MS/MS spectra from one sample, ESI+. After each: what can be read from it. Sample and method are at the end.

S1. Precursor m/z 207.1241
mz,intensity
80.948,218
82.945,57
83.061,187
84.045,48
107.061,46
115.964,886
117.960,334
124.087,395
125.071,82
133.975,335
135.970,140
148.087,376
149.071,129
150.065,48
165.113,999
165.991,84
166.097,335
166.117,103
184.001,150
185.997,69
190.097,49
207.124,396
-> Ion formula C10H15N4O+; adduct and structure open. Eluted at 7.8 min.
Peak formulas, by exact mass: m/z 207.124 C10H15N4O+ (precursor); m/z 190.097 C10H12N3O+ (NH3 lost); m/z 166.097 C8H12N3O+ (C2H3N lost); m/z 165.113 C8H13N4+ (C2H2O lost); m/z 149.071 C8H9N2O+ (C2H6N2 lost); m/z 148.087 C8H10N3+ (C2H5NO lost); m/z 125.071 C6H9N2O+ (C4H6N2 lost); m/z 124.087 C6H10N3+ (C4H5NO lost); m/z 107.061 C6H7N2+ (C4H8N2O lost); m/z 84.045 C4H6NO+ (C6H9N3 lost); m/z 83.061 C4H7N2+ (C6H8N2O lost)

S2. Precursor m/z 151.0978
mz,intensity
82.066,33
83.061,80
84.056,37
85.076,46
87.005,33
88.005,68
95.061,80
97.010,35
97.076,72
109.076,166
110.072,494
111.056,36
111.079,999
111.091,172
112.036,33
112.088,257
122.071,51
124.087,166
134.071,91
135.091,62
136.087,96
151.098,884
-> Ion formula C7H11N4+; adduct and structure open. Eluted at 7.6 min.
Peak formulas, by exact mass: m/z 151.098 C7H11N4+ (precursor); m/z 134.071 C7H8N3+ (NH3 lost); m/z 124.087 C6H10N3+ (HCN lost); m/z 122.071 C6H8N3+ (CH3N lost); m/z 112.088 C5H10N3+ (C2HN lost); m/z 111.091 C6H11N2+ (CN2 lost); m/z 110.072 C5H8N3+ (C2H3N lost); m/z 109.076 C6H9N2+ (CH2N2 lost); m/z 97.076 C5H9N2+ (C2H2N2 lost); m/z 95.061 C5H7N2+ (C2H4N2 lost); m/z 85.076 C4H9N2+ (C3H2N2 lost); m/z 83.061 C4H7N2+ (C3H4N2 lost)

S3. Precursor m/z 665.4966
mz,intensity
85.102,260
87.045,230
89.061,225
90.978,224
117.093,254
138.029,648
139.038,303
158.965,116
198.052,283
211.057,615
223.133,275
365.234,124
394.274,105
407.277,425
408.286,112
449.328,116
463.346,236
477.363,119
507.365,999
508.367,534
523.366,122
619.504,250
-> No confident match or formula. Eluted at 7.7 min.

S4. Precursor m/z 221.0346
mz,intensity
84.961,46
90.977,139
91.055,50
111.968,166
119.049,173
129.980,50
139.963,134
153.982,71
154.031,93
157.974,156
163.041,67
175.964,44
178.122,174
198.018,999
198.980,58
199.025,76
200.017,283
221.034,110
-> No annotation. Eluted at 8.0 min.

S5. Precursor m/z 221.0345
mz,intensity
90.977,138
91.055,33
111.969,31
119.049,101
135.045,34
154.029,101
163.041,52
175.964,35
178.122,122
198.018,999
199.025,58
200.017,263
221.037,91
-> Unassigned. Eluted at 8.1 min.

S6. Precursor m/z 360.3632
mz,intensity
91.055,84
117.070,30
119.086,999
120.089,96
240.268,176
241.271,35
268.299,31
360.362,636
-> Ion formula C25H46N+; adduct and structure open. Likely class: Benzene and substituted derivatives. Eluted at 7.7 min.
Peak formulas, by exact mass: m/z 360.362 C25H46N+ (precursor); m/z 240.268 C16H34N+ (C9H12 lost); m/z 119.086 C9H11+; m/z 91.055 C7H7+

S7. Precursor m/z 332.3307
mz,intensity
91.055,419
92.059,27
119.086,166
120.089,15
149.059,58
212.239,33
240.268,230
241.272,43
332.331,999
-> Ion formula C23H42N+; adduct and structure open. Likely class: Benzene and substituted derivatives. Eluted at 7.7 min.
Peak formulas, by exact mass: m/z 332.331 C23H42N+ (precursor); m/z 240.268 C16H34N+ (C7H8 lost); m/z 119.086 C9H11+; m/z 91.055 C7H7+

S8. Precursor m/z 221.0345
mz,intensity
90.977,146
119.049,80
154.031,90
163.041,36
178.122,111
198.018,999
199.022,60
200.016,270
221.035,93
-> No confident match or formula. Eluted at 8.3 min.

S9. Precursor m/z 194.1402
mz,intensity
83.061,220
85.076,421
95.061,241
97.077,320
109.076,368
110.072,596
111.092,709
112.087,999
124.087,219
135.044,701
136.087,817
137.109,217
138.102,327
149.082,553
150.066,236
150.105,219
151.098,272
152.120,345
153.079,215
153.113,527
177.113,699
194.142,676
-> Ion formula C9H16N5+; adduct and structure open. Eluted at 7.6 min.
Peak formulas, by exact mass: m/z 194.142 C9H16N5+ (precursor); m/z 153.113 C7H13N4+ (C2H3N lost); m/z 151.098 C7H11N4+ (C2H5N lost); m/z 149.082 C7H9N4+ (C2H7N lost); m/z 138.102 C7H12N3+ (C2H4N2 lost); m/z 136.087 C7H10N3+ (C2H6N2 lost); m/z 124.087 C6H10N3+ (C3H6N2 lost); m/z 112.087 C5H10N3+ (C4H6N2 lost); m/z 111.092 C6H11N2+ (C3H5N3 lost); m/z 110.072 C5H8N3+ (C4H8N2 lost); m/z 109.076 C6H9N2+ (C3H7N3 lost); m/z 97.077 C5H9N2+ (C4H7N3 lost); m/z 95.061 C5H7N2+ (C4H9N3 lost); m/z 85.076 C4H9N2+ (C5H7N3 lost); m/z 83.061 C4H7N2+ (C5H9N3 lost)

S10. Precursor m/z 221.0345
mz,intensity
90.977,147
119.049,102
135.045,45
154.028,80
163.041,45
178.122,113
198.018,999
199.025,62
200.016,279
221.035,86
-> No annotation. Eluted at 8.2 min.

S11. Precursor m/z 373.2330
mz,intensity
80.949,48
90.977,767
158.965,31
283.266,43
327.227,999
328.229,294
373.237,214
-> Unassigned. Eluted at 7.7 min.

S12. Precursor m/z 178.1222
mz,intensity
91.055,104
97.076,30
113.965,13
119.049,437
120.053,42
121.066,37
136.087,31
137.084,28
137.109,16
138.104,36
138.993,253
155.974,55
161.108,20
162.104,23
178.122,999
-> Ion formula C11H16NO+; adduct and structure open. Eluted at 7.8 min.
Peak formulas, by exact mass: m/z 178.122 C11H16NO+ (precursor); m/z 119.049 C8H7O+ (C3H9N lost); m/z 91.055 C7H7+ (C4H9NO lost)

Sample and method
Listed for the study as a whole: Homo sapiens, environmental samples
Acquired on: Orbitrap (Q-Exactive)
Study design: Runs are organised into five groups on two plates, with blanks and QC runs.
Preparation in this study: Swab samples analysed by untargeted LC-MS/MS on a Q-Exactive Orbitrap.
This injection: material: swab
MassIVE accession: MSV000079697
